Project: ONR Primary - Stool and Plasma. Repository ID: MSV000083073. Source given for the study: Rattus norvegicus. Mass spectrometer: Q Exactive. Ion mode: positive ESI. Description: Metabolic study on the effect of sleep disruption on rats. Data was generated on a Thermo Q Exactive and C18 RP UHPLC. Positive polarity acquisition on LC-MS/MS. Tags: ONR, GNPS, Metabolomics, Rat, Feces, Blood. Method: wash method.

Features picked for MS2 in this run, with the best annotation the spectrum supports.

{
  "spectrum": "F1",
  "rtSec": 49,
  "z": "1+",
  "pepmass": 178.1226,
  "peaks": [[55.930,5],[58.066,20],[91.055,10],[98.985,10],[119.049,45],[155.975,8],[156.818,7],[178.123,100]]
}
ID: Composition C11H16NO+; not identified further.
Ranked candidates for C11H16NO [M]+: (3-formylphenyl)methyl-trimethylazanium, C[N+](C)(C)Cc1cccc(C=O)c1: 0.17; (2-formylphenyl)methyl-trimethylazanium, C[N+](C)(C)Cc1ccccc1C=O: 0.17; trimethyl(phenacyl)azanium, C[N+](C)(C)CC(=O)c1ccccc1: 0.16; (4-formylphenyl)methyl-trimethylazanium, C[N+](C)(C)Cc1ccc(C=O)cc1: 0.04; none of these: 0.46
Peaks: 58.066 = C3H8N+; 91.055 = C7H7+ (C4H9NO lost); 119.049 = C8H7O+ (C3H9N lost); 178.123 = C11H16NO+ precursor

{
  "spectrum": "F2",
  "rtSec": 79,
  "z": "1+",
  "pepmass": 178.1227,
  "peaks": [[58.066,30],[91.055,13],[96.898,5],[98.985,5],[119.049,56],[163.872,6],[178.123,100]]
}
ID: Composition C11H16NO+; not identified further.
Ranked candidates for C11H16NO [M]+: (3-formylphenyl)methyl-trimethylazanium, C[N+](C)(C)Cc1cccc(C=O)c1: 0.18; (2-formylphenyl)methyl-trimethylazanium, C[N+](C)(C)Cc1ccccc1C=O: 0.18; trimethyl(phenacyl)azanium, C[N+](C)(C)CC(=O)c1ccccc1: 0.16; (4-formylphenyl)methyl-trimethylazanium, C[N+](C)(C)Cc1ccc(C=O)cc1: 0.04; none of these: 0.44
Peaks: 58.066 = C3H8N+; 91.055 = C7H7+ (C4H9NO lost); 119.049 = C8H7O+ (C3H9N lost); 178.123 = C11H16NO+ precursor

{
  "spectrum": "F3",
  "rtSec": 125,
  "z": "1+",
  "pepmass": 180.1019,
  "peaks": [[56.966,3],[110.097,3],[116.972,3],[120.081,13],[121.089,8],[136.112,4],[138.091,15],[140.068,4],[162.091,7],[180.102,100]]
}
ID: Composition C10H14NO2+; not identified further.
Peaks: 110.097 = C7H12N+ (C3H2O2 lost); 120.081 = C8H10N+ (C2H4O2 lost); 121.089 = C8H11N+•; 136.112 = C9H14N+ (CO2 lost); 138.091 = C8H12NO+ (C2H2O lost); 162.091 = C10H12NO+ (H2O lost); 180.102 = C10H14NO2+ precursor

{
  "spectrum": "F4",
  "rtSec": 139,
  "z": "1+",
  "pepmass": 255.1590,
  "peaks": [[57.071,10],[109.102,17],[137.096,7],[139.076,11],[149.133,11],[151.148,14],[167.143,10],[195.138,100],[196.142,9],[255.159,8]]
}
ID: C14H23O4+; most likely C14H22O4 as [M+H]+. No structure assigned.
Peaks: 57.071 = C4H9+; 109.102 = C8H13+; 137.096 = C9H13O+; 139.076 = C8H11O2+; 149.133 = C11H17+; 151.148 = C11H19+; 167.143 = C11H19O+ (C3H4O3 lost); 195.138 = C12H19O2+ (C2H4O2 lost); 255.159 = C14H23O4+ precursor

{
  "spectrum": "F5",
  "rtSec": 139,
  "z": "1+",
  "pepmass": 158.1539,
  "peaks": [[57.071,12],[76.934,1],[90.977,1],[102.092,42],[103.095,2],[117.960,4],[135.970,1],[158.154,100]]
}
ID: C9H20NO+; most likely C9H19NO as [M+H]+. No structure assigned.
Peaks: 57.071 = C4H9+; 102.092 = C5H12NO+ (C4H8 lost); 158.154 = C9H20NO+ precursor

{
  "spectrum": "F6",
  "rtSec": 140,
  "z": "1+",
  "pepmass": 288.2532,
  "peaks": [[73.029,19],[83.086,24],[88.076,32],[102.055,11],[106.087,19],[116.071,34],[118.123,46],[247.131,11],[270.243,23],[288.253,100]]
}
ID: C16H34NO3+; most likely C16H33NO3 as [M+H]+. No structure assigned.
Peaks: 73.029 = C3H5O2+; 83.086 = C6H11+; 88.076 = C4H10NO+; 102.055 = C4H8NO2+; 106.087 = C4H12NO2+; 116.071 = C5H10NO2+; 118.123 = C6H16NO+; 270.243 = C16H32NO2+ (H2O lost); 288.253 = C16H34NO3+ precursor

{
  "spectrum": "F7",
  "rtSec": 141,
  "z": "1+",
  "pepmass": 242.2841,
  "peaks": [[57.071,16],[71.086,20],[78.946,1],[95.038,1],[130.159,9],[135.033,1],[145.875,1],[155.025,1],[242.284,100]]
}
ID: Composition C16H36N+; not identified further.
Peaks: 57.071 = C4H9+; 71.086 = C5H11+; 130.159 = C8H20N+; 242.284 = C16H36N+ precursor

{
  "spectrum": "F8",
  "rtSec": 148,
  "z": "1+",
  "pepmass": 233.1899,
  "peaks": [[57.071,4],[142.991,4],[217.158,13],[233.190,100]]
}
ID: Composition C16H25O+; not identified further.
Peaks: 57.071 = C4H9+; 217.158 = C15H21O+ (CH4 lost); 233.190 = C16H25O+ precursor

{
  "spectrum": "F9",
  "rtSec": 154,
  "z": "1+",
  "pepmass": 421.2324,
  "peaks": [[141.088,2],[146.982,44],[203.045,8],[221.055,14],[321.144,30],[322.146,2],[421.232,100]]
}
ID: C18H39NaO7P+; most likely C18H39O7P as [M+Na]+. No structure assigned.
Peaks: 141.088 = C6H14NaO2+; 146.982 = C2H5NaO4P+; 203.045 = C6H13NaO4P+; 221.055 = C6H15NaO5P+; 321.144 = C12H27NaO6P+; 421.232 = C18H39NaO7P+ precursor

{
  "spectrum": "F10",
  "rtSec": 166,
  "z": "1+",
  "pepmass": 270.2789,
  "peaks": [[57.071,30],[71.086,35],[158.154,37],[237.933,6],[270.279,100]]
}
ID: C17H36NO+; most likely C17H35NO as [M+H]+. No structure assigned.
Ranked candidates for C17H35NO [M+H]+: N,N-bis(2-ethylhexyl)formamide, CCCCC(CC)CN(C=O)CC(CC)CCCC: 0.15; N,N-dioctylformamide, CCCCCCCCN(C=O)CCCCCCCC: 0.06; N-octylnonanamide, CCCCCCCCNC(=O)CCCCCCCC: 0.04; none of these: 0.75
Peaks: 57.071 = C4H9+; 71.086 = C5H11+; 158.154 = C9H20NO+; 270.279 = C17H36NO+ precursor

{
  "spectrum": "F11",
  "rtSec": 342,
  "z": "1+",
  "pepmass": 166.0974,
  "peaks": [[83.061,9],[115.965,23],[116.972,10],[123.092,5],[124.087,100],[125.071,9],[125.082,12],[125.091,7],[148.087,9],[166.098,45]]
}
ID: C8H12N3O+; most likely C8H11N3O as [M+H]+. No structure assigned.
Ranked candidates for C8H11N3O [M+H]+: N-(4,6-dimethylpyrimidin-2-yl)acetamide, CC(=O)Nc1nc(C)cc(C)n1: 0.05; N-(2,5-dimethylpyrimidin-4-yl)acetamide, CC(=O)Nc1nc(C)ncc1C (in silico): 0.05; none of these: 0.90
Peaks: 83.061 = C4H7N2+ (C4H5NO lost); 123.092 = C7H11N2+ (HNCO lost); 124.087 = C6H10N3+ (C2H2O lost); 125.071 = C6H9N2O+ (C2H3N lost); 148.087 = C8H10N3+ (H2O lost); 166.098 = C8H12N3O+ precursor

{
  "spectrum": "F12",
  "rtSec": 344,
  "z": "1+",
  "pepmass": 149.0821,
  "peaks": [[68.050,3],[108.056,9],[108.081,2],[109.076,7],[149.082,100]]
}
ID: Composition C7H9N4+; not identified further.
Peaks: 68.050 = C4H6N+ (C3H3N3 lost); 108.056 = C5H6N3+ (C2H3N lost); 109.076 = C6H9N2+ (CN2 lost); 149.082 = C7H9N4+ precursor

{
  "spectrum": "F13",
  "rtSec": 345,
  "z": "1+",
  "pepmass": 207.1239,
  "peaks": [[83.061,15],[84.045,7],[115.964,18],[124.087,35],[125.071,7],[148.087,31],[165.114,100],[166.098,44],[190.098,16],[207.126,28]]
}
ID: Composition C10H15N4O+; not identified further.
Peaks: 83.061 = C4H7N2+; 84.045 = C4H6NO+; 124.087 = C6H10N3+ (C4H5NO lost); 125.071 = C6H9N2O+ (C4H6N2 lost); 148.087 = C8H10N3+ (C2H5NO lost); 165.114 = C8H13N4+ (C2H2O lost); 166.098 = C8H12N3O+ (C2H3N lost); 190.098 = C10H12N3O+ (NH3 lost); 207.126 = C10H15N4O+ precursor

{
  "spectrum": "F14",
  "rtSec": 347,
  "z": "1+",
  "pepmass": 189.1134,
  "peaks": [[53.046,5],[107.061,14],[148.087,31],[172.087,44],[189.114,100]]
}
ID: Composition C10H13N4+; not identified further.
Peaks: 107.061 = C6H7N2+ (C4H6N2 lost); 148.087 = C8H10N3+ (C2H3N lost); 172.087 = C10H10N3+ (NH3 lost); 189.114 = C10H13N4+ precursor

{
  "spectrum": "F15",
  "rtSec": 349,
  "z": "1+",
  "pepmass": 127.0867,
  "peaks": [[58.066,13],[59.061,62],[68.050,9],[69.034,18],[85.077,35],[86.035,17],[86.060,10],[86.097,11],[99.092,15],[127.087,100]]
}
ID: C6H11N2O+; most likely C6H10N2O as [M+H]+. No structure assigned.
Ranked candidates for C6H10N2O [M+H]+: 2,4-dimethyl-4,5-dihydro-1H-pyrimidin-6-one, CC1=NC(C)CC(=O)N1: 0.27; 2-methyl-1,4,5,6-tetrahydro-1,3-diazepin-7-one, CC1=NCCCC(=O)N1: 0.06; none of these: 0.67
Peaks: 58.066 = C3H8N+ (C3H3NO lost); 59.061 = C2H7N2+ (C4H4O lost); 68.050 = C4H6N+ (C2H5NO lost); 69.034 = C4H5O+ (C2H6N2 lost); 85.077 = C4H9N2+ (C2H2O lost); 86.060 = C4H8NO+ (C2H3N lost); 99.092 = C5H11N2+ (CO lost); 127.087 = C6H11N2O+ precursor

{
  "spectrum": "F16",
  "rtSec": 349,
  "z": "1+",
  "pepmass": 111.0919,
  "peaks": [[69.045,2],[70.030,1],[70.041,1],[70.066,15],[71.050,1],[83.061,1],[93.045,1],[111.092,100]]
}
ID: Composition C6H11N2+; not identified further.
Peaks: 69.045 = C3H5N2+ (C3H6 lost); 70.066 = C4H8N+ (C2H3N lost); 83.061 = C4H7N2+ (C2H4 lost); 111.092 = C6H11N2+ precursor

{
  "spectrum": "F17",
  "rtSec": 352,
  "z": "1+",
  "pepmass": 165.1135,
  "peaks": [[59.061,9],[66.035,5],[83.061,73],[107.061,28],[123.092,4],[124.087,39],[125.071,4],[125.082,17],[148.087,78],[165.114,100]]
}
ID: Composition C8H13N4+; not identified further.
Peaks: 59.061 = C2H7N2+; 66.035 = C4H4N+ (C4H9N3 lost); 83.061 = C4H7N2+ (C4H6N2 lost); 107.061 = C6H7N2+ (C2H6N2 lost); 123.092 = C7H11N2+ (CH2N2 lost); 124.087 = C6H10N3+ (C2H3N lost); 125.082 = C5H9N4+ (C3H4 lost); 148.087 = C8H10N3+ (NH3 lost); 165.114 = C8H13N4+ precursor

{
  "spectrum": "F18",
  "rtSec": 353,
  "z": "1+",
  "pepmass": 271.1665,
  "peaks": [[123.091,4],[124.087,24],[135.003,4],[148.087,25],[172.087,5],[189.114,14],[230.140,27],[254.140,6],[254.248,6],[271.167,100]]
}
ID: Tentative composition C14H19N6+.
Peaks: 123.091 = C7H11N2+; 124.087 = C6H10N3+; 148.087 = C8H10N3+; 172.087 = C10H10N3+ (C4H9N3 lost); 189.114 = C10H13N4+ (C4H6N2 lost); 230.140 = C12H16N5+ (C2H3N lost); 254.140 = C14H16N5+ (NH3 lost); 271.167 = C14H19N6+ precursor

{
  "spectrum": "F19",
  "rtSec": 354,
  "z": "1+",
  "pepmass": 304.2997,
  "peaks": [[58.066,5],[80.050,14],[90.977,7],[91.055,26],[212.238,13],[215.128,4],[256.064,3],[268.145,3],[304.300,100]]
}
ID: Benzododecinium, CCCCCCCCCCCC[N+](C)(C)Cc1ccccc1 or a close isomer (C21H38N, [M]+).
Ranked candidates for C21H38N [M]+: Benzododecinium, CCCCCCCCCCCC[N+](C)(C)Cc1ccccc1: 0.46; none of these: 0.54
Peaks: 58.066 = C3H8N+; 80.050 = C5H6N+; 91.055 = C7H7+; 212.238 = C14H30N+ (C7H8 lost); 304.300 = C21H38N+ precursor

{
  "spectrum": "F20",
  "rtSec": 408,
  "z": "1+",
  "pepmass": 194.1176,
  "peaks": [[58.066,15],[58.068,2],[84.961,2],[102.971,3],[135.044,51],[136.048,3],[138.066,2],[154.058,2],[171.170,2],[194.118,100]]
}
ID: Composition C11H16NO2+; not identified further.
Ranked candidates for C11H16NO2 [M]+: (4-carboxyphenyl)methyl-trimethylazanium, C[N+](C)(C)Cc1ccc(C(=O)O)cc1: 0.31; (3-carboxyphenyl)methyl-trimethylazanium, C[N+](C)(C)Cc1cccc(C(=O)O)c1: 0.05; none of these: 0.64
Peaks: 58.066 = C3H8N+; 135.044 = C8H7O2+ (C3H9N lost); 194.118 = C11H16NO2+ precursor

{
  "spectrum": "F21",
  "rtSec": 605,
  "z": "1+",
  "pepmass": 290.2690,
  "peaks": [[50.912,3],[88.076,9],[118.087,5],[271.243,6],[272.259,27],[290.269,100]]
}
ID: C16H36NO3+; most likely C16H35NO3 as [M+H]+. No structure assigned.
Ranked candidates: 1-[bis(2-hydroxyethyl)amino]dodecan-2-ol, CCCCCCCCCCC(O)CN(CCO)CCO as [M+H]+: 0.13; 3-[2-hydroxydodecyl(methyl)amino]propane-1,2-diol, CCCCCCCCCCC(O)CN(C)CC(O)CO as [M+H]+: 0.04; 16-hydroxypalmitic acid, O=C(O)CCCCCCCCCCCCCCCO as [M+NH4]+: 0.03; none of these: 0.80
Peaks: 88.076 = C4H10NO+; 118.087 = C5H12NO2+; 272.259 = C16H34NO2+ (H2O lost); 290.269 = C16H36NO3+ precursor

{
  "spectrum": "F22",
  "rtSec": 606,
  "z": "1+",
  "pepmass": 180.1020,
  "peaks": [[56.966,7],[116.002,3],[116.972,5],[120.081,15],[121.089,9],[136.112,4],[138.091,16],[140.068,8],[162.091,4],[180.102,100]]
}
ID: Composition C10H14NO2+; not identified further.
Peaks: 120.081 = C8H10N+ (C2H4O2 lost); 121.089 = C8H11N+•; 136.112 = C9H14N+ (CO2 lost); 138.091 = C8H12NO+ (C2H2O lost); 162.091 = C10H12NO+ (H2O lost); 180.102 = C10H14NO2+ precursor

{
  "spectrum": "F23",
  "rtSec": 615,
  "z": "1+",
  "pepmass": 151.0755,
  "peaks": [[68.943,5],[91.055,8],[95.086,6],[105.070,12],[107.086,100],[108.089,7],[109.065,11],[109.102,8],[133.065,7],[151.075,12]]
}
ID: C9H11O2+; most likely C9H10O2 as [M+H]+. No structure assigned. Likely class: Benzene and substituted derivatives.
Ranked candidates for C9H10O2 [M+H]+: 3,4-Dimethylbenzoic acid, Cc1ccc(C(=O)O)cc1C: 0.12; Hydrocinnamic acid, O=C(O)CCc1ccccc1: 0.09; 3,5-dimethylbenzoic acid, Cc1cc(C)cc(C(=O)O)c1: 0.08; 2,3-dimethylbenzoic acid, Cc1cccc(C(=O)O)c1C: 0.07; 2,4-dimethylbenzoic acid, Cc1ccc(C(=O)O)c(C)c1: 0.05; none of these: 0.59
Peaks: 91.055 = C7H7+ (C2H4O2 lost); 95.086 = C7H11+ (C2O2 lost); 105.070 = C8H9+ (CH2O2 lost); 107.086 = C8H11+ (CO2 lost); 109.065 = C7H9O+ (C2H2O lost); 133.065 = C9H9O+ (H2O lost); 151.075 = C9H11O2+ precursor

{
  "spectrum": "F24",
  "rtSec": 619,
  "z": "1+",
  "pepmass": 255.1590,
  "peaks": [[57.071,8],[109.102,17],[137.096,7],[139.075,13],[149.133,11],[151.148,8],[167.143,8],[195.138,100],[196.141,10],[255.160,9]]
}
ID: C14H23O4+; most likely C14H22O4 as [M+H]+. No structure assigned.
Peaks: 57.071 = C4H9+; 109.102 = C8H13+; 137.096 = C9H13O+; 139.075 = C8H11O2+; 149.133 = C11H17+; 151.148 = C11H19+; 167.143 = C11H19O+ (C3H4O3 lost); 195.138 = C12H19O2+ (C2H4O2 lost); 255.160 = C14H23O4+ precursor

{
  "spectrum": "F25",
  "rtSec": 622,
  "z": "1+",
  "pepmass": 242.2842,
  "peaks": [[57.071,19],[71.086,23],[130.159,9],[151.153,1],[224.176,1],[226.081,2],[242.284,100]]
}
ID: Composition C16H36N+; not identified further.
Peaks: 57.071 = C4H9+; 71.086 = C5H11+; 130.159 = C8H20N+; 242.284 = C16H36N+ precursor

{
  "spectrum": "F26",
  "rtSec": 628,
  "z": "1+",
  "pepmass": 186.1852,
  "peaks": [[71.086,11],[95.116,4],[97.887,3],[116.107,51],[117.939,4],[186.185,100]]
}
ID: C11H24NO+; most likely C11H23NO as [M+H]+. No structure assigned.
Peaks: 71.086 = C5H11+; 116.107 = C6H14NO+ (C5H10 lost); 186.185 = C11H24NO+ precursor

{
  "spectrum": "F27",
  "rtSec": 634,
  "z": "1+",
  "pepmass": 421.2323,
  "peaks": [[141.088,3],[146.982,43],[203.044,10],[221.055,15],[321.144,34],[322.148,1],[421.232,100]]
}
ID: C18H39NaO7P+; most likely C18H39O7P as [M+Na]+. No structure assigned. Likely class: Organic phosphoric acids and derivatives.
Peaks: 141.088 = C6H14NaO2+; 146.982 = C2H5NaO4P+; 203.044 = C6H13NaO4P+; 221.055 = C6H15NaO5P+; 321.144 = C12H27NaO6P+; 421.232 = C18H39NaO7P+ precursor

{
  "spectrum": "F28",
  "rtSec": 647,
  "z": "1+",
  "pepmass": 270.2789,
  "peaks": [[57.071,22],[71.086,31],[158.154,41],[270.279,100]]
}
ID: C17H36NO+; most likely C17H35NO as [M+H]+. No structure assigned.
Ranked candidates for C17H35NO [M+H]+: N,N-bis(2-ethylhexyl)formamide, CCCCC(CC)CN(C=O)CC(CC)CCCC: 0.16; N,N-dioctylformamide, CCCCCCCCN(C=O)CCCCCCCC: 0.06; N-octylnonanamide, CCCCCCCCNC(=O)CCCCCCCC: 0.04; none of these: 0.74
Peaks: 57.071 = C4H9+; 71.086 = C5H11+; 158.154 = C9H20NO+; 270.279 = C17H36NO+ precursor

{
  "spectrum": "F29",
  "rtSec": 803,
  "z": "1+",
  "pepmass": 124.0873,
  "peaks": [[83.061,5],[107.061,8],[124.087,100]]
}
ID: Composition C6H10N3+; not identified further.
Peaks: 83.061 = C4H7N2+ (C2H3N lost); 107.061 = C6H7N2+ (NH3 lost); 124.087 = C6H10N3+ precursor

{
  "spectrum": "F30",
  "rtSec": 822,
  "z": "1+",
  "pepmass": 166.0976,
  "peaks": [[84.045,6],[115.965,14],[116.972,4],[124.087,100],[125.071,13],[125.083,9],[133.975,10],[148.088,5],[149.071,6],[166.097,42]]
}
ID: C8H12N3O+; most likely C8H11N3O as [M+H]+. No structure assigned.
Ranked candidates for C8H11N3O [M+H]+: N-(4,6-dimethylpyrimidin-2-yl)acetamide, CC(=O)Nc1nc(C)cc(C)n1: 0.05; N-(2,5-dimethylpyrimidin-4-yl)acetamide, CC(=O)Nc1nc(C)ncc1C (in silico): 0.05; none of these: 0.90
Peaks: 84.045 = C4H6NO+ (C4H6N2 lost); 124.087 = C6H10N3+ (C2H2O lost); 125.071 = C6H9N2O+ (C2H3N lost); 148.088 = C8H10N3+ (H2O lost); 149.071 = C8H9N2O+ (NH3 lost); 166.097 = C8H12N3O+ precursor
